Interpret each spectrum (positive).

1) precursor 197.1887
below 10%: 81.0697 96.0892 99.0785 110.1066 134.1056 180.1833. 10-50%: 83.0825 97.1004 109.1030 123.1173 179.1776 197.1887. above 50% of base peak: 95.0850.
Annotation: Composition C13H25O+; not identified further. (p = 1.00). Observed at 6.6 min.
Fragment ions: 81.0697: C6H9+; 95.0850: C7H11+; 97.1004: C7H13+; 123.1173: C9H15+; 179.1776: C13H23+; 197.1887: C13H25O+ (precursor)

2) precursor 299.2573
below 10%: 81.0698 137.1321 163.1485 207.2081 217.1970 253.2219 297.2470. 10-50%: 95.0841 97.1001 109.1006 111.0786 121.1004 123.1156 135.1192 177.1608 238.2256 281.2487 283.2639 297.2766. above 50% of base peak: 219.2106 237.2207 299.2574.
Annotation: Composition C18H35O3+; not identified further. (p = 1.00). Observed at 7.3 min.
Fragment ions: 81.0698: C6H9+; 95.0841: C7H11+; 97.1001: C7H13+; 109.1006: C8H13+; 121.1004: C9H13+; 123.1156: C9H15+; 137.1321: C10H17+; 163.1485: C12H19+; 219.2106: C16H27+; 237.2207: C16H29O+; 281.2487: C18H33O2+; 299.2574: C18H35O3+ (precursor)

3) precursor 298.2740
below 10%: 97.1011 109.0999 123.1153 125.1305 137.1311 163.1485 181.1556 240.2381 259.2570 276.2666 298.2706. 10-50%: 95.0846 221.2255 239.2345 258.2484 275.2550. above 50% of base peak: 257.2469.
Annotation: Composition C18H36NO2+; not identified further. (p = 0.95). Observed at 7.6 min.
Fragment ions: 95.0846: C7H11+; 97.1011: C7H13+; 109.0999: C8H13+; 123.1153: C9H15+; 137.1311: C10H17+; 163.1485: C12H19+; 221.2255: C16H29+; 239.2345: C16H31O+; 257.2469: C16H33O2+; 298.2706: C18H36NO2+ (precursor)

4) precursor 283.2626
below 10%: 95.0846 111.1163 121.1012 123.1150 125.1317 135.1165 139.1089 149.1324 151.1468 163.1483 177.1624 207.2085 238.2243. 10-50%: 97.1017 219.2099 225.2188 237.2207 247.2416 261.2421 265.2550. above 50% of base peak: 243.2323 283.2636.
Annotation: Composition C18H35O2+; not identified further. Likely class: Fatty Acyls. (p = 1.00). Observed at 7.2 min.
Fragment ions: 95.0846: C7H11+; 97.1017: C7H13+; 111.1163: C8H15+; 121.1012: C9H13+; 125.1317: C9H17+; 135.1165: C10H15+; 149.1324: C11H17+; 151.1468: C11H19+; 207.2085: C15H27+; 219.2099: C16H27+; 225.2188: C15H29O+; 237.2207: C16H29O+; 243.2323: C15H31O2+; 247.2416: C18H31+; 283.2636: C18H35O2+ (precursor)

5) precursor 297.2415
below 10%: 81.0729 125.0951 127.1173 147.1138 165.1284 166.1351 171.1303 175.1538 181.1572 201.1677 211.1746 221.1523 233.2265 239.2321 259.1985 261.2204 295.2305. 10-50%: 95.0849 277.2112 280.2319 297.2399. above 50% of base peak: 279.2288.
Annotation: Composition C18H33O3+; not identified further. (p = 0.99). Observed at 6.3 min.
Fragment ions: 95.0849: C7H11+; 125.0951: C8H13O+; 181.1572: C12H21O+; 233.2265: C17H29+; 261.2204: C18H29O+; 279.2288: C18H31O2+; 297.2399: C18H33O3+ (precursor)

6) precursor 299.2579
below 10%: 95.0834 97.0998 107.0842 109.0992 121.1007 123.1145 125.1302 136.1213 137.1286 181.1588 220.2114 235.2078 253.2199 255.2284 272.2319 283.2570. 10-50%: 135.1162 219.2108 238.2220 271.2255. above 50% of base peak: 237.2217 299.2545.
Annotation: Composition C18H35O3+; not identified further. (p = 1.00). Observed at 7.3 min.
Fragment ions: 97.0998: C7H13+; 121.1007: C9H13+; 135.1162: C10H15+; 219.2108: C16H27+; 237.2217: C16H29O+; 271.2255: C16H31O3+; 299.2545: C18H35O3+ (precursor)

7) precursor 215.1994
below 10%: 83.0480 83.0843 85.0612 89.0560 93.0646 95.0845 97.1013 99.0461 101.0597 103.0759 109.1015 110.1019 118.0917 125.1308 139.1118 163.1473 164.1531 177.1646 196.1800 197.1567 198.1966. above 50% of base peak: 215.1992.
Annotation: Likely formula C13H26O2 ([M+H]+, ion C13H27O2+). (p = 0.80). Observed at 6.6 min.
Fragment ions: 83.0480: C5H7O+; 83.0843: C6H11+; 95.0845: C7H11+; 97.1013: C7H13+; 101.0597: C5H9O2+; 103.0759: C5H11O2+; 109.1015: C8H13+; 125.1308: C9H17+; 163.1473: C12H19+; 215.1992: C13H27O2+ (precursor)

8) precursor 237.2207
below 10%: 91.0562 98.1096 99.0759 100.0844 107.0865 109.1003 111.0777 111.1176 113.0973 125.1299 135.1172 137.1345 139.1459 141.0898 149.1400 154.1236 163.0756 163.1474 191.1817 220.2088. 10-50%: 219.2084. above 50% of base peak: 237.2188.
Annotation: Composition C16H29O+; not identified further. May be an in-source fragment. (p = 1.00). Observed at 7.2 min.
Fragment ions: 107.0865: C8H11+; 109.1003: C8H13+; 111.1176: C8H15+; 135.1172: C10H15+; 163.1474: C12H19+; 219.2084: C16H27+; 237.2188: C16H29O+ (precursor)

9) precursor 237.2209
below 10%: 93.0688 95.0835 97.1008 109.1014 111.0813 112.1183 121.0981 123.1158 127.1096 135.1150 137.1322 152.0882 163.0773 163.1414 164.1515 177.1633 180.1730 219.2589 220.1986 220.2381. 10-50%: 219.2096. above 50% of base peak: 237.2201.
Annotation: Composition C16H29O+; not identified further. May be an in-source fragment. (p = 1.00). Observed at 7.1 min.
Fragment ions: 93.0688: C7H9+; 97.1008: C7H13+; 109.1014: C8H13+; 111.0813: C7H11O+; 123.1158: C9H15+; 137.1322: C10H17+; 177.1633: C13H21+; 219.2096: C16H27+; 237.2201: C16H29O+ (precursor)

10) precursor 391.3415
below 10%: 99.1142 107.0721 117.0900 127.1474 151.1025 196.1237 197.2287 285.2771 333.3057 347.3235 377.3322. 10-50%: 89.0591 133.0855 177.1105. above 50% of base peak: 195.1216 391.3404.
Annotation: Likely formula C22H46O5 ([M+H]+, ion C22H47O5+). Likely class: Organooxygen compounds. (p = 0.95). Observed at 6.7 min.
Chance of each structure for C22H46O5 [M+H]+: 2-[2-[2-(2-tetradecoxyethoxy)ethoxy]ethoxy]ethanol, CCCCCCCCCCCCCCOCCOCCOCCOCCO 48%; none of these 52%
Fragment ions: 127.1474: C9H19+; 195.1216: C8H19O5+; 285.2771: C18H37O2+; 391.3404: C22H47O5+ (precursor)

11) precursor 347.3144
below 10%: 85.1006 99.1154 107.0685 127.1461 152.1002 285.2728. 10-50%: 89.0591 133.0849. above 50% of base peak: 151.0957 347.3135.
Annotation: Composition C20H43O4+; not identified further. Likely class: Organooxygen compounds. (p = 1.00). Observed at 6.5 min.
Fragment ions: 85.1006: C6H13+; 151.0957: C6H15O4+; 347.3135: C20H43O4+ (precursor)

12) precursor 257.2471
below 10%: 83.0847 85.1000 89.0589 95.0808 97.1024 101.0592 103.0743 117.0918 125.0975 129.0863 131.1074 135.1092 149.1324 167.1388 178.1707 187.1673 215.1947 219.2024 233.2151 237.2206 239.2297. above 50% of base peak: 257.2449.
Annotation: Likely formula C16H32O2 ([M+H]+, ion C16H33O2+). (p = 0.96). Observed at 7.6 min.
Chance of each structure for C16H32O2 [M+H]+: Methyl pentadecanoate, CCCCCCCCCCCCCCC(=O)OC 38%; none of these 62%
Fragment ions: 83.0847: C6H11+; 85.1000: C6H13+; 101.0592: C5H9O2+; 103.0743: C5H11O2+; 117.0918: C6H13O2+; 131.1074: C7H15O2+; 187.1673: C11H23O2+; 257.2449: C16H33O2+ (precursor)

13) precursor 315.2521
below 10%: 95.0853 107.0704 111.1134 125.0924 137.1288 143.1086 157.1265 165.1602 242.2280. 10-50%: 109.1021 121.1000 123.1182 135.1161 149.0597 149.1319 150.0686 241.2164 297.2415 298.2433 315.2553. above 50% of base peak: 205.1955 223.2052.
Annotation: Likely formula C18H34O4 ([M+H]+, ion C18H35O4+). Likely class: Glycerolipids. (p = 0.92). Observed at 6.4 min.
Fragment ions: 95.0853: C7H11+; 107.0704: C4H11O3+; 109.1021: C8H13+; 121.1000: C9H13+; 135.1161: C10H15+; 149.1319: C11H17+; 205.1955: C15H25+; 223.2052: C15H27O+; 241.2164: C15H29O2+; 297.2415: C18H33O3+; 315.2553: C18H35O4+ (precursor)

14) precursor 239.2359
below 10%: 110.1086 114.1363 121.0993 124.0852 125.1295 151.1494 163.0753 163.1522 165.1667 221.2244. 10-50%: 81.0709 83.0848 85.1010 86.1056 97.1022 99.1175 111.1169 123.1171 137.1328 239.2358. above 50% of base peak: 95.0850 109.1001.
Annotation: Composition C16H31O+; not identified further. Likely class: Fatty Acyls. (p = 1.00). Observed at 7.6 min.
Fragment ions: 81.0709: C6H9+; 83.0848: C6H11+; 85.1010: C6H13+; 95.0850: C7H11+; 97.1022: C7H13+; 99.1175: C7H15+; 109.1001: C8H13+; 111.1169: C8H15+; 123.1171: C9H15+; 137.1328: C10H17+; 221.2244: C16H29+; 239.2358: C16H31O+ (precursor)

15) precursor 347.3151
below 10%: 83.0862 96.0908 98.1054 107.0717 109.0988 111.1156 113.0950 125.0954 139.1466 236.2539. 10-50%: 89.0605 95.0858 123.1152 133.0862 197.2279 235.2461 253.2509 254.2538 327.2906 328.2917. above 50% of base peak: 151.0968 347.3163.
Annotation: Likely formula C20H42O4 ([M+H]+, ion C20H43O4+). (p = 0.92). Observed at 7.4 min.
Chance of each structure for C20H42O4 [M+H]+: 2-[2-(2-tetradecoxyethoxy)ethoxy]ethanol, CCCCCCCCCCCCCCOCCOCCOCCO 38%; 2-[2-(2-tetradecan-5-yloxyethoxy)ethoxy]ethanol, CCCCCCCCCC(CCCC)OCCOCCOCCO 5%; 1-[2-[2-(2-hexoxyethoxy)ethoxy]ethoxy]octane, CCCCCCCCOCCOCCOCCOCCCCCC 5%; 2-[2-(2-tetradecan-7-yloxyethoxy)ethoxy]ethanol, CCCCCCCC(CCCCCC)OCCOCCOCCO 5%; none of these 47%
Fragment ions: 83.0862: C6H11+; 95.0858: C7H11+; 111.1156: C8H15+; 113.0950: C7H13O+; 123.1152: C9H15+; 125.0954: C8H13O+; 139.1466: C10H19+; 151.0968: C6H15O4+; 253.2509: C17H33O+; 347.3163: C20H43O4+ (precursor)

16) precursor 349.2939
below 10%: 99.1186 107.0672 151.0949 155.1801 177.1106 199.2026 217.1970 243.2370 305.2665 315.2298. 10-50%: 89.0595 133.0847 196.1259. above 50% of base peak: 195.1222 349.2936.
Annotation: Likely formula C19H40O5 ([M+H]+, ion C19H41O5+). Likely class: Organooxygen compounds. (p = 0.95). Observed at 6.3 min.
Chance of each structure for C19H40O5 [M+H]+: 2-[2-[2-(2-undecoxyethoxy)ethoxy]ethoxy]ethanol, CCCCCCCCCCCOCCOCCOCCOCCO 7%; 2-[2-[2-(2-undecan-2-yloxyethoxy)ethoxy]ethoxy]ethanol, CCCCCCCCCC(C)OCCOCCOCCOCCO 6%; none of these 87%
Fragment ions: 151.0949: C6H15O4+; 195.1222: C8H19O5+; 349.2936: C19H41O5+ (precursor)

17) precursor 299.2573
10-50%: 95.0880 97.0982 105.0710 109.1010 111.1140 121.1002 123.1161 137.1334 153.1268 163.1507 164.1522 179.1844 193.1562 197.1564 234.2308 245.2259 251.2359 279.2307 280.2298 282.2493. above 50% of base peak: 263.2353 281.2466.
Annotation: Composition C18H35O3+; not identified further. (p = 0.99). Observed at 6.5 min.
Fragment ions: 109.1010: C8H13+; 121.1002: C9H13+; 123.1161: C9H15+; 153.1268: C10H17O+; 245.2259: C18H29+; 251.2359: C17H31O+; 263.2353: C18H31O+; 281.2466: C18H33O2+

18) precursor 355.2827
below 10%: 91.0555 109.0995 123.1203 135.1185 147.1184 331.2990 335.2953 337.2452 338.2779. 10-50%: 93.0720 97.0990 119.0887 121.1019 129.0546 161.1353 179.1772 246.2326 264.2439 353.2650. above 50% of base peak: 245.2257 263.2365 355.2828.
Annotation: Composition C21H39O4+; not identified further. (p = 1.00). Observed at 7.1 min.
Fragment ions: 109.0995: C8H13+; 121.1019: C9H13+; 129.0546: C6H9O3+; 245.2257: C18H29+; 263.2365: C18H31O+; 355.2828: C21H39O4+ (precursor)

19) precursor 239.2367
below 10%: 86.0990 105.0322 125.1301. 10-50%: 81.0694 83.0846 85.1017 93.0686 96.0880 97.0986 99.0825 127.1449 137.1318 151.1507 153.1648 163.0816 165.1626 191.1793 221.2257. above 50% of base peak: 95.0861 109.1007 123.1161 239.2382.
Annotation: Composition C16H31O+; not identified further. (p = 1.00). Observed at 7.6 min.
Fragment ions: 81.0694: C6H9+; 83.0846: C6H11+; 85.1017: C6H13+; 93.0686: C7H9+; 95.0861: C7H11+; 109.1007: C8H13+; 123.1161: C9H15+; 137.1318: C10H17+; 165.1626: C12H21+; 191.1793: C14H23+; 221.2257: C16H29+; 239.2382: C16H31O+ (precursor)

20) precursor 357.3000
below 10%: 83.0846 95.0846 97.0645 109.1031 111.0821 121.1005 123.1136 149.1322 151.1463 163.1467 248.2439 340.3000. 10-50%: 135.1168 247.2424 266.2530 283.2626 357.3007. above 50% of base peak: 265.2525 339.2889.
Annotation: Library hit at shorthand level: MG 18:1 | C21H40O4 | [M+H]+. The chain is known only by its carbons and double bonds. Compound class: monoacylglycerol. Observed at 7.4 min.
Fragment ions: 83.0846: C6H11+; 95.0846: C7H11+; 97.0645: C6H9O+; 121.1005: C9H13+; 135.1168: C10H15+; 149.1322: C11H17+; 163.1467: C12H19+; 247.2424: C18H31+; 265.2525: C18H33O+; 283.2626: C18H35O2+; 339.2889: C21H39O3+; 357.3007: C21H41O4+ (precursor)

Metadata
Organism: Homo sapiens
Instrument: maXis
Preparation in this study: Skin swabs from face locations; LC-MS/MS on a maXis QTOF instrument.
Time: day 1, 24 hours after first use
Material: facial skin swab
Treatment: Colgate facial cleanser
Title: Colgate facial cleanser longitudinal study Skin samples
Keywords: Facial cleanser, skin, temporal
Accession: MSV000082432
